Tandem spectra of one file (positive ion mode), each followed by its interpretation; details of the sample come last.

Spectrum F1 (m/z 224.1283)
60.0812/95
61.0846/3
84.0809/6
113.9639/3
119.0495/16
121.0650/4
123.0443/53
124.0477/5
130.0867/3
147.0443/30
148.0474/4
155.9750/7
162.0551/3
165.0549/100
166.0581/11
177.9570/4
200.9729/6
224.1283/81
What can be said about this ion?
Composition C12H18NO3+; not identified further. Class: Carboxylic acids and derivatives. RT 21 s.

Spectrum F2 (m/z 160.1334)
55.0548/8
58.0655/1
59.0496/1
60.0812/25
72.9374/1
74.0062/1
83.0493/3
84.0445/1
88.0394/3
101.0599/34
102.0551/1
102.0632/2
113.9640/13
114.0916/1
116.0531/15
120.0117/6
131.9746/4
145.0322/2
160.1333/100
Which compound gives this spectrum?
Fragment formulas: 101.0599 C5H9O2+, 88.0394 C3H6NO2+, 83.0493 C5H7O+, 60.0812 C3H10N+, 59.0496 C3H7O+, 55.0548 C4H7+. Composition C8H18NO2+; not identified further. RT 16 s.

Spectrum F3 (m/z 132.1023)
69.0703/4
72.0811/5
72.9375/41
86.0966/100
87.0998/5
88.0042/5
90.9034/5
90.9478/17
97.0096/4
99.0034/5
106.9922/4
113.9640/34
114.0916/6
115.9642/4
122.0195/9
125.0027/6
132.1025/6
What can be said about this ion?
C6H14NO2+; most likely C6H13NO2 as [M+H]+. No structure assigned. Class: Carboxylic acids and derivatives. RT 36 s.
Candidates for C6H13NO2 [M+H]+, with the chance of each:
14% Leucine, CC(C)CC(N)C(=O)O
12% Isoleucine, CCC(C)C(N)C(=O)O
5% Norleucine, CCCCC(N)C(=O)O
69% other

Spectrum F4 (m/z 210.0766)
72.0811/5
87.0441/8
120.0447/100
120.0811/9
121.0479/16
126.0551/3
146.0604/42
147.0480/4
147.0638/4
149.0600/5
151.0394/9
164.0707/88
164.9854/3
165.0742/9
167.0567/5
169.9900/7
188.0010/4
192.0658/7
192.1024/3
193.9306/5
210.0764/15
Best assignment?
C10H12NO4+; most likely C10H11NO4 as [M+H]+. No structure assigned. RT 29 s.

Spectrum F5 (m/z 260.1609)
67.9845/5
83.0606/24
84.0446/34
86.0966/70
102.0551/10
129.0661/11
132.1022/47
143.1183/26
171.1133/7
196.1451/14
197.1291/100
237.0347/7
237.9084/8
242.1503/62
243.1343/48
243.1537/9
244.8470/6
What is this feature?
C11H22N3O4+; most likely C11H21N3O4 as [M+H]+. No structure assigned. Class: Carboxylic acids and derivatives. RT 36 s.
Candidates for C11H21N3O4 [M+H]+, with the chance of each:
10% Gln-Ile, CCC(C)C(NC(=O)C(N)CCC(N)=O)C(=O)O
6% Gln-Leu, CC(C)CC(NC(=O)C(N)CCC(N)=O)C(=O)O
84% other

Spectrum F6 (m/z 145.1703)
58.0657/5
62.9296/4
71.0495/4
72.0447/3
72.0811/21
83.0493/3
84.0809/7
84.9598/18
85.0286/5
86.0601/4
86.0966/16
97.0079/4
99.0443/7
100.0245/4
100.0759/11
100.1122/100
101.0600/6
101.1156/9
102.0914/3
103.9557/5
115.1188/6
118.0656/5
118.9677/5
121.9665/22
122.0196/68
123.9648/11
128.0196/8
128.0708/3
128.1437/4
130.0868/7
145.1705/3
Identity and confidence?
C8H21N2+; most likely C8H20N2 as [M+H]+. No structure assigned. Class: Organonitrogen compounds. RT 43 s.

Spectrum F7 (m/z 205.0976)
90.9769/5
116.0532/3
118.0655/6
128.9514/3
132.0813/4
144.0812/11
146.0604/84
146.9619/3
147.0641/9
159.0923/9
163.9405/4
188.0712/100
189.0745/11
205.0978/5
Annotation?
[M+H]+ of Tryptophan (C11H12N2O2); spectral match. NC(Cc1c[nH]c2ccccc12)C(=O)O The isomer O=C(O)CNCc1c[nH]c2ccccc12 fits about as well. Class: Organoheterocyclic compounds / Indoles and derivatives. RT 58 s.

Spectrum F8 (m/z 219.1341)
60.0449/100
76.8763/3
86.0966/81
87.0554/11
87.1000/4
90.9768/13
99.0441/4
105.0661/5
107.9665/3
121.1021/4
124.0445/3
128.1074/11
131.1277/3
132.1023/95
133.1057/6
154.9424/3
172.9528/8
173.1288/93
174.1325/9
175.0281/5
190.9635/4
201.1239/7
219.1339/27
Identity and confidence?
Neutral losses: CH2O2 (formic acid (or H2O + CO)) to 173.1288, C3H5NO2 (a serine residue) to 132.1023. Characteristic ions: 86.0966 leucine/isoleucine immonium. [M+H]+ of Serylleucine (C9H18N2O4); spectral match. CC(C)CC(NC(=O)C(N)CO)C(=O)O Isomers are not excluded. Belongs to Organic acids and derivatives / Carboxylic acids and derivatives. RT 30 s.

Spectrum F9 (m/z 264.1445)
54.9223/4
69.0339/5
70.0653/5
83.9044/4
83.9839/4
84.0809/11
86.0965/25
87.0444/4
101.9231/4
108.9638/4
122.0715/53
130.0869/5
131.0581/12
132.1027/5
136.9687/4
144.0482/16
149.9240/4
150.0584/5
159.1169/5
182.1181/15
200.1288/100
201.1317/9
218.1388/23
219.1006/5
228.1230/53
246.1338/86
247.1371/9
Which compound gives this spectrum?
Fragment formulas: 246.1338 C11H20NO5+, 228.1230 C11H18NO4+, 200.1288 C10H18NO3+. C11H22NO6+; most likely C11H21NO6 as [M+H]+. No structure assigned. Class: Carboxylic acids and derivatives. RT 24 s.
Candidates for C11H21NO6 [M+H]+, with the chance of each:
19% CC(C)CC(NCC(=O)C(O)C(O)CO)C(=O)O
6% CC(C)CC(NCC1(O)OCC(O)C1O)C(=O)O (in silico)
75% other

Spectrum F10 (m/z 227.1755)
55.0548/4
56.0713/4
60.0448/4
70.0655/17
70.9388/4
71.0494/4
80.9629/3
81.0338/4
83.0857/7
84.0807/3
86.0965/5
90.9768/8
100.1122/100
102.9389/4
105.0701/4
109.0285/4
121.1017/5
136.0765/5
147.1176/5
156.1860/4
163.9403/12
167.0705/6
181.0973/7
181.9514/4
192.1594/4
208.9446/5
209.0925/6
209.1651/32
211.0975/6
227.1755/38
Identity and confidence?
Peaks explained: 209.1651 C12H21N2O+, 100.1122 C6H14N+, 83.0857 C6H11+, 70.0655 C4H8N+. Composition C12H23N2O2+; not identified further. RT 25 s.

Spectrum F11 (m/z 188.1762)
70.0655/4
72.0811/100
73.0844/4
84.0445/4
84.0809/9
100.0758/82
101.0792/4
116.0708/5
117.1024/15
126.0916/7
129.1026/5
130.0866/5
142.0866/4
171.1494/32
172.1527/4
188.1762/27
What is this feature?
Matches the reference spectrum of N1-Acetylspermidine. Formula C9H21N3O, ion [M+H]+, structure CC(=O)NCCCNCCCCN. (Organic acids and derivatives > Carboximidic acids and derivatives). RT 15 s.

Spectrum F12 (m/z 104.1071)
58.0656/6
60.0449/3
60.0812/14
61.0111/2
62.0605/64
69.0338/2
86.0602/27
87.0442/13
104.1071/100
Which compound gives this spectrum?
Peaks explained: 62.0605 C2H8NO+, 60.0812 C3H10N+. Composition C5H14NO+; not identified further. RT 15 s.

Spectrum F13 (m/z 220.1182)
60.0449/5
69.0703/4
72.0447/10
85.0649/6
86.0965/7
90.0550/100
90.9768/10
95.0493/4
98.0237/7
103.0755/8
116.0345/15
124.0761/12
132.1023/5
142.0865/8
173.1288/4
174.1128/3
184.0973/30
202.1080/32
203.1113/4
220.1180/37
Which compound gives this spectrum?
Fragments: 202.1080 C9H16NO4+, 184.0973 C9H14NO3+, 90.0550 C3H8NO2+. [M+H]+, C9H17NO5, C(O)C(C)(C)C(O)C(=O)NCCC(=O)O, pantothenic acid [level 2]. Belongs to Organic oxygen compounds > Organooxygen compounds. RT 34 s.

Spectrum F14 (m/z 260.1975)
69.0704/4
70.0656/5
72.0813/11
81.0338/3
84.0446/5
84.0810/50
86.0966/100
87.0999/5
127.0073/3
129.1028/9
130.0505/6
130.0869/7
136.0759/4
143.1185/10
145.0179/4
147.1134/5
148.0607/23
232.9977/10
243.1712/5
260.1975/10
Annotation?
C12H26N3O3+; most likely C12H25N3O3 as [M+H]+. No structure assigned. Class: Carboxylic acids and derivatives. RT 21 s.
Candidates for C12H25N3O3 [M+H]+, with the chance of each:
17% isoleucyl-lysine, CCC(C)C(N)C(=O)NC(CCCCN)C(=O)O
10% leucyllysine, CC(C)CC(N)C(=O)NC(CCCCN)C(=O)O
4% H-Lys-Leu-OH, CC(C)CC(NC(=O)C(N)CCCCN)C(=O)O
4% Lysyl-Isoleucine, CCC(C)C(NC(=O)C(N)CCCCN)C(=O)O
65% other

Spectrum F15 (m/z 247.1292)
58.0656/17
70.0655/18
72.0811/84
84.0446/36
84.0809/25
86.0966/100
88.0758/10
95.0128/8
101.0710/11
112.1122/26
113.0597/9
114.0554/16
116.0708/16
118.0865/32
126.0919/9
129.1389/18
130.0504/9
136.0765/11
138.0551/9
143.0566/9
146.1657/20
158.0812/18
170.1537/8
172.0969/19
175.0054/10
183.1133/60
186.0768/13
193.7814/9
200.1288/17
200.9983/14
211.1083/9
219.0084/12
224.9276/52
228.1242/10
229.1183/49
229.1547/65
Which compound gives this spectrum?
Assigned ions: 229.1183 C10H17N2O4+, 183.1133 C9H15N2O2+, 86.0966 C5H12N+, 72.0811 C4H10N+. C10H19N2O5+; most likely C10H18N2O5 as [M+H]+. No structure assigned. Class: Carboxylic acids and derivatives. RT 22 s.
Candidates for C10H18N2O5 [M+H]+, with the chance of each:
7% H-glu-val-oh, CC(C)C(NC(=O)C(N)CCC(=O)O)C(=O)O
7% gamma-glutamylvaline, CC(C)C(NC(=O)CCC(N)C(=O)O)C(=O)O
86% other

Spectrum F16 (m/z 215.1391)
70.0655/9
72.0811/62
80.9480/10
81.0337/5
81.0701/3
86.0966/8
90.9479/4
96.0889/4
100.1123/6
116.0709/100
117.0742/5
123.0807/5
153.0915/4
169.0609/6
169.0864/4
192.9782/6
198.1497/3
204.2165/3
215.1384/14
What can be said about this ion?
Tentative: Valylproline (C10H18N2O3, [M+H]+), C(C)(C)C(N)C(=O)N1CCCC1C(=O)O, or a close isomer. Compound class: Organic acids and derivatives > Carboxylic acids and derivatives. RT 33 s.

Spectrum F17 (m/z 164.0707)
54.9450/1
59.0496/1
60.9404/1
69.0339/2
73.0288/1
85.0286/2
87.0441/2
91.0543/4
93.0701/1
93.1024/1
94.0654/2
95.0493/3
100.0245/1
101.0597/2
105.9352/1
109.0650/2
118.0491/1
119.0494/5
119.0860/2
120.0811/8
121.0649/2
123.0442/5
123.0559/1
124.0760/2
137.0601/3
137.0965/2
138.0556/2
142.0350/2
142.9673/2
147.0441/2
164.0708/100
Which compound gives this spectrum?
Peaks explained: 137.0601 C8H9O2+, 123.0442 C7H7O2+, 120.0811 C8H10N+, 119.0494 C8H7O+, 95.0493 C6H7O+, 91.0543 C7H7+. Composition C9H10NO2+; not identified further. RT 23 s.

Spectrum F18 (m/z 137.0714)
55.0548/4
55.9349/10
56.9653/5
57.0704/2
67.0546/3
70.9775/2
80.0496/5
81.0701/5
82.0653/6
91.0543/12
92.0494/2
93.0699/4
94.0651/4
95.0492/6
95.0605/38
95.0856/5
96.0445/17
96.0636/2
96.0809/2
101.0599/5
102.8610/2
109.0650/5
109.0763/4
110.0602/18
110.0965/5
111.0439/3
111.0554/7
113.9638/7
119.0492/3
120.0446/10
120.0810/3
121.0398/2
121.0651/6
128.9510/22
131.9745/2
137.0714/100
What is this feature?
Composition C7H9N2O+; not identified further. RT 27 s.

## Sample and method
Source: Homo sapiens
MS platform: Q Exactive
Preparation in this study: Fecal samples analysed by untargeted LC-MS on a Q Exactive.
Clinical group: inflammatory bowel disease
Material: feces
Data set: IBD Stool Samples Metabolomics
Keywords: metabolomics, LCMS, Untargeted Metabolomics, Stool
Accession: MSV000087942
